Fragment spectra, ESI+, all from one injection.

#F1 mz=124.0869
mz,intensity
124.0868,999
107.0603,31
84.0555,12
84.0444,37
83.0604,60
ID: Peaks explained: 107.0603 C6H7N2+, 84.0555 C3H6N3+, 83.0604 C4H7N2+. Composition C6H10N3+; not identified further. Class: Diazines. Confidence 1.00. Retention time: 638 s.

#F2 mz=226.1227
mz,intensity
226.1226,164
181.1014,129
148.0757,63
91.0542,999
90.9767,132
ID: Fragments: 181.1014 C14H13+, 148.0757 C9H10NO+, 91.0542 C7H7+. Composition C15H16NO+; not identified further. Confidence 1.00. Retention time: 623 s.

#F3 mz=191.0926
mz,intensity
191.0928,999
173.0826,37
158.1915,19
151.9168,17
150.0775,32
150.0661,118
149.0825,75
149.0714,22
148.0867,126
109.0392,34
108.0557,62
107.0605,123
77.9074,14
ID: Fragments: 150.0661 C7H8N3O+, 149.0825 C7H9N4+, 148.0867 C8H10N3+, 107.0605 C6H7N2+. Composition C9H11N4O+; not identified further. Confidence 1.00. Retention time: 822 s.

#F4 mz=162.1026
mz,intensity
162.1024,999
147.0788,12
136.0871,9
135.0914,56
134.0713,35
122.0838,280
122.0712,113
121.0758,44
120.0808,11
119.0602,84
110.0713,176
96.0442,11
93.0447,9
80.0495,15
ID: Fragment formulas: 135.0914 C8H11N2+, 122.0712 C6H8N3+, 119.0602 C7H7N2+, 110.0713 C5H8N3+. Composition C9H12N3+; not identified further. Confidence 1.00. Retention time: 825 s.

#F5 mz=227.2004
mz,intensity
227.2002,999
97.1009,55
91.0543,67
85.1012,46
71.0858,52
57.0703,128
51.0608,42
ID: Main product ions: 97.1009 C7H13+, 91.0543 C7H7+, 57.0703 C4H9+. Composition C14H27O2+; not identified further. Confidence 0.97. Retention time: 637 s.

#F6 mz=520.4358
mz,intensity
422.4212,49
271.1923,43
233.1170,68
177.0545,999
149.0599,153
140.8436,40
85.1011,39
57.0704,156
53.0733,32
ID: Main product ions: 177.0545 C10H9O3+, 57.0704 C4H9+. C32H58NO4+; most likely C32H54O4 as [M+NH4]+. No structure assigned. Confidence 0.98. Retention time: 698 s.

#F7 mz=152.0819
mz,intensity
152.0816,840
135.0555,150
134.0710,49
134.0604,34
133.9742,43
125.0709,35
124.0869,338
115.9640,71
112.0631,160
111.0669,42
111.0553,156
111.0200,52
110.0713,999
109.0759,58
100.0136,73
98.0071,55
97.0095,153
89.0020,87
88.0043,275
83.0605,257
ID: Peaks explained: 124.0869 C6H10N3+, 111.0553 C5H7N2O+, 110.0713 C5H8N3+, 83.0605 C4H7N2+. Composition C7H10N3O+; not identified further. Confidence 1.00. Retention time: 824 s.
Candidates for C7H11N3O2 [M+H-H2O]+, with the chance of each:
  3-amino-4-(1H-imidazol-5-yl)butanoic acid, NC(CC(=O)O)Cc1cnc[nH]1, p=0.30
  1-Methyl-L-histidine, Cn1cnc(CC(N)C(=O)O)c1, p=0.04
  something else, p=0.66

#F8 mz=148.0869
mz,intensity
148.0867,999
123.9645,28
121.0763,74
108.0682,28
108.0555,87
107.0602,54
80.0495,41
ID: Composition C8H10N3+; not identified further. Possibly formed in the source. Confidence 1.00. Retention time: 822 s.

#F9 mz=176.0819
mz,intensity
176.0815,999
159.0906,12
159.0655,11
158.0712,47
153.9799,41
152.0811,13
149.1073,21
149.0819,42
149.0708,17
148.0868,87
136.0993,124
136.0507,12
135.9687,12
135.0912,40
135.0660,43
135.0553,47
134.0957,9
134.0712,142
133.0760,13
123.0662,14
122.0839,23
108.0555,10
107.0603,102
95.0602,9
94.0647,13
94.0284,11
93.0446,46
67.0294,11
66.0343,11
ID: Main product ions: 148.0868 C8H10N3+, 134.0712 C7H8N3+, 107.0603 C6H7N2+. Composition C9H10N3O+; not identified further. Confidence 0.98. Retention time: 824 s.

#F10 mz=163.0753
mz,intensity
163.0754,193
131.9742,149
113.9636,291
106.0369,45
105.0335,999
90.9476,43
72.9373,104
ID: Composition C10H11O2+; not identified further. Confidence 0.92. Retention time: 634 s.
Candidates, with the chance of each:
  Benzoylacetone, CC(=O)CC(=O)c1ccccc1 as [M+H]+, p=0.30
  Allyl benzoate, C=CCOC(=O)c1ccccc1 as [M+H]+, p=0.06
  2-hydroxypropyl benzoate, CC(O)COC(=O)c1ccccc1 as [M+H-H2O]+, p=0.05
  3-hydroxypropyl benzoate, O=C(OCCCO)c1ccccc1 as [M+H-H2O]+, p=0.03
  something else, p=0.56

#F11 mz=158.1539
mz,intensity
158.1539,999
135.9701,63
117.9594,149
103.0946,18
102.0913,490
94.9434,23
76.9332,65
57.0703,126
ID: Assigned ions: 102.0913 C5H12NO+, 57.0703 C4H9+. C9H20NO+; most likely C9H19NO as [M+H]+. No structure assigned. Confidence 0.91. Retention time: 619 s.

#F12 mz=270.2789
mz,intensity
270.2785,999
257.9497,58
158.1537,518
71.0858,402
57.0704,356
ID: C17H36NO+; most likely C17H35NO as [M+H]+. No structure assigned. Confidence 0.97. Retention time: 647 s.
Candidates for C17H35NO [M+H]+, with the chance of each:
  N,N-bis(2-ethylhexyl)formamide, CCCCC(CC)CN(C=O)CC(CC)CCCC, p=0.20
  N,N-dioctylformamide, CCCCCCCCN(C=O)CCCCCCCC, p=0.06
  N-octylnonanamide, CCCCCCCCNC(=O)CCCCCCCC, p=0.04
  something else, p=0.70

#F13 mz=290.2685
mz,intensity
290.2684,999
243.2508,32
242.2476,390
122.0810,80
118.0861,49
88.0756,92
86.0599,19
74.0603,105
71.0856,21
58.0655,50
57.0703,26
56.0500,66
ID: Fragment formulas: 242.2476 C15H32NO+, 74.0603 C3H8NO+. Composition C16H36NO3+; not identified further. Class: Organonitrogen compounds. Confidence 0.99. Retention time: 618 s.

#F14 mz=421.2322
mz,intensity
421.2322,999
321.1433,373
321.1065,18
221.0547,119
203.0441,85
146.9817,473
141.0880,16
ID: Main product ions: 321.1433 C12H27NaO6P+, 221.0547 C6H15NaO5P+, 203.0441 C6H13NaO4P+, 146.9817 C2H5NaO4P+. C18H39NaO7P+; most likely C18H39O7P as [M+Na]+. No structure assigned. Class: Organic phosphoric acids and derivatives. Confidence 1.00. Retention time: 635 s.
Candidates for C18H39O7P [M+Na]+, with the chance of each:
  Tri(butoxyethyl)phosphate, CCCCOCCOP(=O)(OCCOCCCC)OCCOCCCC, p=0.10
  something else, p=0.90

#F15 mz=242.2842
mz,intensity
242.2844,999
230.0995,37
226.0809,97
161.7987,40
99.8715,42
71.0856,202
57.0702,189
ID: Fragments: 71.0856 C5H11+, 57.0702 C4H9+. Composition C16H36N+; not identified further. Class: Organonitrogen compounds. Confidence 1.00. Retention time: 622 s.

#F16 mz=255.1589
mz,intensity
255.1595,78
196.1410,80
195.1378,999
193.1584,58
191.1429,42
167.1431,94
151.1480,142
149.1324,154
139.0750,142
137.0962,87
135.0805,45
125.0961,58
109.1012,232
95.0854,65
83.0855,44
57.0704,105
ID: Fragment formulas: 195.1378 C12H19O2+, 151.1480 C11H19+, 149.1324 C11H17+, 139.0750 C8H11O2+, 109.1012 C8H13+, 57.0704 C4H9+. C14H23O4+; most likely C14H22O4 as [M+H]+. No structure assigned. Confidence 0.91. Retention time: 618 s.

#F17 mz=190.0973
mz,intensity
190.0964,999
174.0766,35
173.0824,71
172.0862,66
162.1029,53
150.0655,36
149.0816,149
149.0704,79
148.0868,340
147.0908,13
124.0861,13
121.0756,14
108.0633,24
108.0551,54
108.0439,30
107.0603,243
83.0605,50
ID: Fragments: 148.0868 C8H10N3+, 107.0603 C6H7N2+. Composition C10H12N3O+; not identified further. Confidence 1.00. Retention time: 826 s.

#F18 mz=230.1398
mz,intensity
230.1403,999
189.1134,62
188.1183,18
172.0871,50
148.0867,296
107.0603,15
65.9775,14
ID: Fragments: 189.1134 C10H13N4+, 172.0871 C10H10N3+, 148.0867 C8H10N3+. Composition C12H16N5+; not identified further. Confidence 1.00. Retention time: 823 s.

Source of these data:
Acquired on: Q Exactive
Run type: blank
Method: C18 positive mode Q Exactive
Dataset: ONR Primary - Human-Plasma
